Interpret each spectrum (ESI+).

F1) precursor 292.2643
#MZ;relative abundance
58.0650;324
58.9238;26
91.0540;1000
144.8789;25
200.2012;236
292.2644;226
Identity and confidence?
C19H34NO+; most likely C19H34NO as [M]+. No structure assigned. Likely class: Benzene and substituted derivatives. It comes off at 5.9 min.
Ranked candidates for C19H34NO [M]+: C[N+](C)(CCCCCCCCCCO)Cc1ccccc1 (in silico) 0.22; something else 0.78
Peak formulas, by exact mass: 58.0650 = C3H8N+; 91.0540 = C7H7+; 200.2012 = C12H26NO+; 292.2644 = C19H34NO+ precursor

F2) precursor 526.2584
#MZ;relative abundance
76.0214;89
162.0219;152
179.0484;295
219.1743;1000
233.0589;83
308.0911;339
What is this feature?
C25H40N3O7S+; most likely C25H39N3O7S as [M+H]+. No structure assigned. Likely class: Carboxylic acids and derivatives. It comes off at 7.1 min.
Ranked candidates for C25H39N3O7S [M+H]+: CC(C)(C)c1cc(CSCC(NC(=O)CCC(N)C(=O)O)C(=O)NCC(=O)O)cc(C(C)(C)C)c1O 0.30; something else 0.70
Peak formulas, by exact mass: 76.0214 = C2H6NS+; 162.0219 = C5H8NO3S+; 219.1743 = C15H23O+; 308.0911 = C10H18N3O6S+

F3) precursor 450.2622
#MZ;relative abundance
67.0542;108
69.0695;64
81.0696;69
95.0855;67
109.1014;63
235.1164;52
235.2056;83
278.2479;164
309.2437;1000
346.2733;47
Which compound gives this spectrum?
Lipid: LPE 16:2 (C21H40NO7P, [M+H]+). It comes off at 7.9 min.
Peak formulas, by exact mass: 67.0542 = C5H7+; 69.0695 = C5H9+; 81.0696 = C6H9+; 95.0855 = C7H11+; 109.1014 = C8H13+; 235.2056 = C16H27O+; 278.2479 = C18H32NO+

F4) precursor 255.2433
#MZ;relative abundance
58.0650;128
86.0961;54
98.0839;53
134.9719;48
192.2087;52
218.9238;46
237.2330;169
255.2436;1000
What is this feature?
Ion formula probably C15H31N2O+. It comes off at 8.1 min.
Peak formulas, by exact mass: 58.0650 = C3H8N+; 86.0961 = C5H12N+; 237.2330 = C15H29N2+; 255.2436 = C15H31N2O+ precursor

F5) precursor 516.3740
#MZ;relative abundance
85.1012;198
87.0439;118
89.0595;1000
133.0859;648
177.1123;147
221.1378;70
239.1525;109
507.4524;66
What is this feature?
C24H54NO10+; most likely C24H50O10 as [M+NH4]+. No structure assigned. Likely class: Organooxygen compounds. It comes off at 8.2 min.
Ranked candidates for C24H50O10 [M+NH4]+: CCCCCCOCCOCCOCCOCCOCCOCCOCCOCCOCCO 0.47; CCC(C)CCOCCOCCOCCOCCOCCOCCOCCOCCOCCO (in silico) 0.03; something else 0.50
Peak formulas, by exact mass: 85.1012 = C6H13+; 87.0439 = C4H7O2+; 89.0595 = C4H9O2+; 177.1123 = C8H17O4+; 221.1378 = C10H21O5+

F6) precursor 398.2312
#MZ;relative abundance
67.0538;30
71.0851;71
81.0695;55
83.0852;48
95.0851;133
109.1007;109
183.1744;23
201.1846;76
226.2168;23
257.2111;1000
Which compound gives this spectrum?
Level 3: LPE 12:0 | C17H36NO7P | [M+H]+. It comes off at 8.4 min.
Peak formulas, by exact mass: 71.0851 = C5H11+; 81.0695 = C6H9+; 83.0852 = C6H11+; 95.0851 = C7H11+; 109.1007 = C8H13+; 201.1846 = C12H25O2+; 257.2111 = C15H29O3+

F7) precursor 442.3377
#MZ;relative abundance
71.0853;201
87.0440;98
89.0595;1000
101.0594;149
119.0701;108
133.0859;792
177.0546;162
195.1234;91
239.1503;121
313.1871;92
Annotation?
C21H48NO8+; most likely C21H44O8 as [M+NH4]+. No structure assigned. Likely class: Glycerolipids. It comes off at 8.8 min.
Ranked candidates for C21H44O8 [M+NH4]+: CCCCC(CC)COCC(O)COCCOCCOCCOCCOCCO (in silico) 0.15; CCCCCCCCOCC(O)COCCOCCOCCOCCOCCO (in silico) 0.04; something else 0.81
Peak formulas, by exact mass: 71.0853 = C5H11+; 87.0440 = C4H7O2+; 89.0595 = C4H9O2+; 101.0594 = C5H9O2+; 119.0701 = C5H11O3+; 195.1234 = C8H19O5+; 239.1503 = C13H21NO3+•

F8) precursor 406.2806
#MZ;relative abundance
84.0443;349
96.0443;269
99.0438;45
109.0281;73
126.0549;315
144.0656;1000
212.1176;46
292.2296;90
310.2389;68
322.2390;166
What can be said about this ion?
C20H40NO7+; most likely C20H39NO7 as [M+H]+. No structure assigned. It comes off at 8.8 min.
Ranked candidates for C20H39NO7 [M+H]+: CCCCCCCCCCCC(O)CC(=O)NC(C=O)C(O)C(O)C(O)CO 0.15; CCCCCCCCCCCC(O)CC(=O)NC1C(O)OC(CO)C(O)C1O (in silico) 0.06; CCCCCCCCCCCCC(O)C(=O)NC(C=O)C(O)C(O)C(O)CO 0.04; something else 0.75
Peak formulas, by exact mass: 84.0443 = C4H6NO+; 96.0443 = C5H6NO+; 99.0438 = C5H7O2+; 109.0281 = C6H5O2+; 126.0549 = C6H8NO2+; 144.0656 = C6H10NO3+

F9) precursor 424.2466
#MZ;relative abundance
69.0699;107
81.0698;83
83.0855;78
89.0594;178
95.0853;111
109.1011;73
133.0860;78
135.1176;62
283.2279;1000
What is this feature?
lysophosphatidylethanolamine; LPE 14:1; C19H38NO7P; [M+H]+. It comes off at 8.8 min.
Peak formulas, by exact mass: 69.0699 = C5H9+; 81.0698 = C6H9+; 83.0855 = C6H11+; 89.0594 = C4H9O2+; 95.0853 = C7H11+; 109.1011 = C8H13+; 135.1176 = C10H15+

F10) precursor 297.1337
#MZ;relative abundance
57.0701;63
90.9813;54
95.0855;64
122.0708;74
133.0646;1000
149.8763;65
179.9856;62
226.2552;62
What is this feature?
The ion is C15H21O6+. Likely class: Benzene and substituted derivatives. It comes off at 9.1 min.
Peak formulas, by exact mass: 57.0701 = C4H9+; 95.0855 = C7H11+; 133.0646 = C9H9O+

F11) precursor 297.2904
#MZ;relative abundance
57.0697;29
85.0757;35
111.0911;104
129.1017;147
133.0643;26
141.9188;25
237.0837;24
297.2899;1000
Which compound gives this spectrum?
The ion is C18H37N2O+. It comes off at 9.1 min.
Peak formulas, by exact mass: 57.0697 = C4H9+; 85.0757 = C4H9N2+; 111.0911 = C6H11N2+; 129.1017 = C6H13N2O+; 297.2899 = C18H37N2O+ precursor

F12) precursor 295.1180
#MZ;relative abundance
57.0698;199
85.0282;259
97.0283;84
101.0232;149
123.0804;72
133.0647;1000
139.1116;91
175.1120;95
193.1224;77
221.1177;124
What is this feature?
The ion is C15H19O6+. It comes off at 9.2 min.
Peak formulas, by exact mass: 57.0698 = C4H9+; 85.0282 = C4H5O2+; 97.0283 = C5H5O2+; 101.0232 = C4H5O3+; 123.0804 = C8H11O+; 133.0647 = C9H9O+; 139.1116 = C9H15O+; 175.1120 = C12H15O+; 193.1224 = C12H17O2+; 221.1177 = C13H17O3+

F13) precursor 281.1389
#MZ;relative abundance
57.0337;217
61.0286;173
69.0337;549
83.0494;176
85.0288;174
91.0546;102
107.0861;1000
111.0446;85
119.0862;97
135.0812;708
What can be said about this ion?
The ion is C15H21O5+. It comes off at 9.2 min.
Ranked candidates for C15H22O6 [M+H-H2O]+: Cc1ccc(C2OC(CO)C(O)C(C(O)CO)O2)cc1C 0.27; Cc1ccc(C2OCC(O)C(C(O)C(O)CO)O2)cc1C 0.09; Cc1ccc(C2OCC(O)C(C(O)C(O)CO)O2)c(C)c1 0.07; something else 0.57
Peak formulas, by exact mass: 57.0337 = C3H5O+; 61.0286 = C2H5O2+; 69.0337 = C4H5O+; 83.0494 = C5H7O+; 85.0288 = C4H5O2+; 91.0546 = C7H7+; 107.0861 = C8H11+; 111.0446 = C6H7O2+; 119.0862 = C9H11+; 135.0812 = C9H11O+

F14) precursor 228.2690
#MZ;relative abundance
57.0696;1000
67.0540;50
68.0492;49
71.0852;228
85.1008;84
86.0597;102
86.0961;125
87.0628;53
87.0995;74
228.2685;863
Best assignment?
The ion is C15H34N+. Likely class: Organonitrogen compounds. It comes off at 9.3 min.
Peak formulas, by exact mass: 57.0696 = C4H9+; 71.0852 = C5H11+; 85.1008 = C6H13+; 86.0961 = C5H12N+; 228.2685 = C15H34N+ precursor

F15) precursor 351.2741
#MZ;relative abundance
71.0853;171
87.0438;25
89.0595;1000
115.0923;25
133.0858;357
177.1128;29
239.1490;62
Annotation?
C18H39O6+; most likely C18H38O6 as [M+H]+. No structure assigned. Likely class: Organooxygen compounds. It comes off at 9.3 min.
Ranked candidates for C18H38O6 [M+H]+: 3,6,9,12,15-Pentaoxatricosan-1-ol, CCCCCCCCOCCOCCOCCOCCOCCO 0.50; CCCCCC(CC)OCCOCCOCCOCCOCCO 0.04; something else 0.46
Peak formulas, by exact mass: 71.0853 = C5H11+; 89.0595 = C4H9O2+; 239.1490 = C10H23O6+

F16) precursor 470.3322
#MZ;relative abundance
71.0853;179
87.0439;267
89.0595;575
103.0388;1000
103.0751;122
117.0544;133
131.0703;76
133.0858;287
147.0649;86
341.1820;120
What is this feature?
C22H48NO9+; most likely C22H44O9 as [M+NH4]+. No structure assigned. Likely class: Carboxylic acids and derivatives. It comes off at 9.4 min.
Peak formulas, by exact mass: 71.0853 = C5H11+; 87.0439 = C4H7O2+; 89.0595 = C4H9O2+; 103.0388 = C4H7O3+; 103.0751 = C5H11O2+; 117.0544 = C5H9O3+; 131.0703 = C6H11O3+; 147.0649 = C6H11O4+

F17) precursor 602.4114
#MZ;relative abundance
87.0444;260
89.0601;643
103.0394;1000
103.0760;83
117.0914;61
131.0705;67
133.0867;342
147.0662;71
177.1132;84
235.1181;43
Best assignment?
C28H60NO12+; most likely C28H56O12 as [M+NH4]+. No structure assigned. Likely class: Carboxylic acids and derivatives. It comes off at 9.4 min.
Ranked candidates for C28H56O12 [M+NH4]+: CCCCCCCCOCCOCCOCCOCCOCCOCCOCCOCCOCCOCC(=O)O 0.43; CCCCOCCOCCOCCOCCOCCOCCOCCOCCOCCOCC(=O)OC(C)(C)C 0.08; something else 0.49
Peak formulas, by exact mass: 87.0444 = C4H7O2+; 89.0601 = C4H9O2+; 103.0394 = C4H7O3+; 103.0760 = C5H11O2+; 117.0914 = C6H13O2+; 131.0705 = C6H11O3+; 235.1181 = C10H19O6+

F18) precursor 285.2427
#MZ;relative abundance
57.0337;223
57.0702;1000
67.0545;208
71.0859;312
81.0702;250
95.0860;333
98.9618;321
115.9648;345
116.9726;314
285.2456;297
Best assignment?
The ion is C17H33O3+. It comes off at 9.5 min.
Peak formulas, by exact mass: 57.0337 = C3H5O+; 57.0702 = C4H9+; 67.0545 = C5H7+; 71.0859 = C5H11+; 81.0702 = C6H9+; 95.0860 = C7H11+

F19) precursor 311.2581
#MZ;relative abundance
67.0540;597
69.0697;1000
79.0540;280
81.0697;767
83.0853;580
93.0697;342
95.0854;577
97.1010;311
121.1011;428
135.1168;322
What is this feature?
The ion is C19H35O3+. Likely class: Fatty Acyls. It comes off at 9.6 min.
Peak formulas, by exact mass: 67.0540 = C5H7+; 69.0697 = C5H9+; 79.0540 = C6H7+; 81.0697 = C6H9+; 83.0853 = C6H11+; 93.0697 = C7H9+; 95.0854 = C7H11+; 97.1010 = C7H13+; 121.1011 = C9H13+; 135.1168 = C10H15+

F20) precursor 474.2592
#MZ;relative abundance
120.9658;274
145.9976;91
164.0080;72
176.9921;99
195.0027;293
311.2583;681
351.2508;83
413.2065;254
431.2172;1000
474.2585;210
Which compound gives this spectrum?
The ion is C21H42NNaO7P+. It comes off at 9.7 min.
Peak formulas, by exact mass: 145.9976 = C2H6NNaO3P+; 164.0080 = C2H8NNaO4P+; 176.9921 = C3H7NaO5P+; 195.0027 = C3H9NaO6P+; 311.2583 = C19H35O3+; 351.2508 = C19H36NaO4+; 413.2065 = C19H35NaO6P+; 431.2172 = C19H37NaO7P+; 474.2585 = C21H42NNaO7P+ precursor

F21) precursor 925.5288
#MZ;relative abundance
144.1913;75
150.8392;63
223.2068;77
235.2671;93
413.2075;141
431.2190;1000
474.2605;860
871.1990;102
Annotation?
The ion is C42H84N2NaO14P2+. Likely class: Glycerophospholipids. It comes off at 9.7 min.

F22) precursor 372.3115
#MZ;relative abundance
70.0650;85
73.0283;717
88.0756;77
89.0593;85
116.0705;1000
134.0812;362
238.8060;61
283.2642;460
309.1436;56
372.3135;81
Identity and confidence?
The ion is C21H42NO4+. It comes off at 9.8 min.
Peak formulas, by exact mass: 70.0650 = C4H8N+; 73.0283 = C3H5O2+; 88.0756 = C4H10NO+; 116.0705 = C5H10NO2+; 134.0812 = C5H12NO3+; 372.3135 = C21H42NO4+ precursor

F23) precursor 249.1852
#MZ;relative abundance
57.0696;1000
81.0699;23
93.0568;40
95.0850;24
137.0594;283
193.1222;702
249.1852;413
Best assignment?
The ion is C16H25O2+. It comes off at 10.0 min.
Peak formulas, by exact mass: 57.0696 = C4H9+; 137.0594 = C8H9O2+; 193.1222 = C12H17O2+; 249.1852 = C16H25O2+ precursor

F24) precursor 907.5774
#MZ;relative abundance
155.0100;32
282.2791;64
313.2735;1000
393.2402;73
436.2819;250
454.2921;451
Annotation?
The ion is C42H89N2O14P2+. Likely class: Glycerophospholipids. It comes off at 10.3 min.
Peak formulas, by exact mass: 282.2791 = C18H36NO+; 313.2735 = C19H37O3+; 393.2402 = C19H38O6P+; 436.2819 = C21H43NO6P+; 454.2921 = C21H45NO7P+

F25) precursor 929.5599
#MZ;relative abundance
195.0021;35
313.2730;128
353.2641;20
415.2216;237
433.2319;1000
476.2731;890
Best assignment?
The ion is C42H88N2NaO14P2+. Likely class: Glycerophospholipids. It comes off at 10.3 min.
Peak formulas, by exact mass: 476.2731 = C21H44NNaO7P+

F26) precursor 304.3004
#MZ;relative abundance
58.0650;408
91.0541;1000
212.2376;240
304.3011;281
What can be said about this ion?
The ion is C21H38N+. Likely class: Benzene and substituted derivatives. It comes off at 10.3 min.
Peak formulas, by exact mass: 58.0650 = C3H8N+; 91.0541 = C7H7+; 212.2376 = C14H30N+; 304.3011 = C21H38N+ precursor

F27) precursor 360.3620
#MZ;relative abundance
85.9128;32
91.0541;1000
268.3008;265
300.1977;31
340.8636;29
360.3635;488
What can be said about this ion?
The ion is C25H46N+. Likely class: Benzene and substituted derivatives. It comes off at 10.4 min.
Peak formulas, by exact mass: 91.0541 = C7H7+; 360.3635 = C25H46N+ precursor

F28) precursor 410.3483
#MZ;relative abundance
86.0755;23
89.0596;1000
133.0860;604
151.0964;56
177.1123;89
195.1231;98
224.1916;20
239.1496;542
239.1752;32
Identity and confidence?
C21H48NO6+; most likely C21H44O6 as [M+NH4]+. No structure assigned. Likely class: Organooxygen compounds. It comes off at 10.5 min.
Ranked candidates for C21H44O6 [M+NH4]+: 2-[2-[2-[2-(2-undecoxyethoxy)ethoxy]ethoxy]ethoxy]ethanol, CCCCCCCCCCCOCCOCCOCCOCCOCCO 0.43; CCCCCCCCCC(C)OCCOCCOCCOCCOCCO 0.19; CCCCCCCCC(CC)OCCOCCOCCOCCOCCO 0.06; something else 0.32
Peak formulas, by exact mass: 151.0964 = C6H15O4+; 195.1231 = C8H19O5+

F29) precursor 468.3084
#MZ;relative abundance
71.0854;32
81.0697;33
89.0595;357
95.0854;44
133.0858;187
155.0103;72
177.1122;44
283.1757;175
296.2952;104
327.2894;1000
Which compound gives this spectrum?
Level 3: LPE 17:0 | C22H46NO7P | [M+H]+. Branching and the place of the chain on the backbone are not determined. It comes off at 10.6 min.
Peak formulas, by exact mass: 89.0595 = C4H9O2+; 95.0854 = C7H11+; 155.0103 = C3H8O5P+; 177.1122 = C8H17O4+; 296.2952 = C19H38NO+; 327.2894 = C20H39O3+

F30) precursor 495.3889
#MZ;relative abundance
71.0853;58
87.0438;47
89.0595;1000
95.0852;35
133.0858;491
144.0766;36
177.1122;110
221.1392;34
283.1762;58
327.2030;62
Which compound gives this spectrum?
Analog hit: Laureth-5 | CCCCCCCCCCCCOCCOCCOCCOCCOCCO | [M+H]+ | delta +88.0524 | +C4H8O2. That gives C26H54O8 ([M+H]+). The formula is firmer than the structure. It comes off at 10.9 min.
Peak formulas, by exact mass: 71.0853 = C5H11+; 87.0438 = C4H7O2+; 89.0595 = C4H9O2+; 177.1122 = C8H17O4+

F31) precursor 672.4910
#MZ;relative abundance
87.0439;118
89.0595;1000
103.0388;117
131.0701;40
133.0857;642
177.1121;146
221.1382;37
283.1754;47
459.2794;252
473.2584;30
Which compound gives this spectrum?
C33H70NO12+; most likely C33H66O12 as [M+NH4]+. No structure assigned. It comes off at 11.0 min.
Ranked candidates for C33H66O12 [M+NH4]+: CCCCCCCCCCCCC(=O)OCCOCCOCCOCCOCCOCCOCCOCCOCCOCCO (in silico) 0.09; CCCCCCCCCCCCCOC(=O)COCCOCCOCCOCCOCCOCCOCCOCCOCCO (in silico) 0.04; something else 0.87
Peak formulas, by exact mass: 87.0439 = C4H7O2+; 89.0595 = C4H9O2+; 103.0388 = C4H7O3+; 131.0701 = C6H11O3+; 177.1121 = C8H17O4+; 283.1754 = C12H27O7+; 459.2794 = C20H43O11+

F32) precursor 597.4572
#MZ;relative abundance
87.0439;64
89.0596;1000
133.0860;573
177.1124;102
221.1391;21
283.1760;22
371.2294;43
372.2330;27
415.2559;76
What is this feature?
C31H65O10+; most likely C31H64O10 as [M+H]+. No structure assigned. It comes off at 11.1 min.
Ranked candidates for C31H64O10 [M+H]+: CCCCCCCCCCCCCOCCOCCOCCOCCOCCOCCOCCOCCOCCO 0.15; something else 0.85
Peak formulas, by exact mass: 87.0439 = C4H7O2+; 89.0596 = C4H9O2+; 177.1124 = C8H17O4+

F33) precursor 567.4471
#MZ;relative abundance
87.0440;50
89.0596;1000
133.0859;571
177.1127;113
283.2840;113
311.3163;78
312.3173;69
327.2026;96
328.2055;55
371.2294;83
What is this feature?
The ion is C30H63O9+. Another ion of the same compound would help confirm this. It comes off at 11.4 min.
Peak formulas, by exact mass: 87.0440 = C4H7O2+; 89.0596 = C4H9O2+; 177.1127 = C8H17O4+

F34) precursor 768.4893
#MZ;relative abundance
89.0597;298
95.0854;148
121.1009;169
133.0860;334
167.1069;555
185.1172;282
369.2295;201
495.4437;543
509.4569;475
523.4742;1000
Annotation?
The ion is C41H70NO12+. It comes off at 11.7 min.
Peak formulas, by exact mass: 95.0854 = C7H11+; 121.1009 = C9H13+; 167.1069 = C10H15O2+; 185.1172 = C10H17O3+; 369.2295 = C23H31NO3+•; 495.4437 = C34H57NO+•; 509.4569 = C32H61O4+; 523.4742 = C36H61NO+•

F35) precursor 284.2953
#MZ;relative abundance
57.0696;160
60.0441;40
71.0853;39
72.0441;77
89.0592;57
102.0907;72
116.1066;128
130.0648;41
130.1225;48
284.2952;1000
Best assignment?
The ion is C18H38NO+. Possibly formed in the source. It comes off at 11.8 min.
Peak formulas, by exact mass: 57.0696 = C4H9+; 60.0441 = C2H6NO+; 71.0853 = C5H11+; 72.0441 = C3H6NO+; 102.0907 = C5H12NO+; 116.1066 = C6H14NO+; 130.1225 = C7H16NO+; 284.2952 = C18H38NO+ precursor

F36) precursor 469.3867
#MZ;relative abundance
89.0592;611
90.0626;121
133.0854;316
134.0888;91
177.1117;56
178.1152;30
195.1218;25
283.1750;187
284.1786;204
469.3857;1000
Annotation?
C26H54NaO5+; most likely C26H54O5 as [M+Na]+. No structure assigned. Likely class: Glycerolipids. Another ion of the same compound would help confirm this. It comes off at 12.9 min.
Peak formulas, by exact mass: 195.1218 = C8H19O5+; 469.3857 = C26H54NaO5+ precursor

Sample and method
Sample origin: Escherichia coli
Acquired on: Orbitrap ID-X
Preparation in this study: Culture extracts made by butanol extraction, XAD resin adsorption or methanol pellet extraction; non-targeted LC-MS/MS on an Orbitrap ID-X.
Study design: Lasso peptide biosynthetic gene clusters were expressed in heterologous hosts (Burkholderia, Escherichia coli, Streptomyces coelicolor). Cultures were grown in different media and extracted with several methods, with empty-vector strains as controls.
Run details: method: Orbitrap ID-X LC-MS/MS; extract: methanol pellet extraction
Study: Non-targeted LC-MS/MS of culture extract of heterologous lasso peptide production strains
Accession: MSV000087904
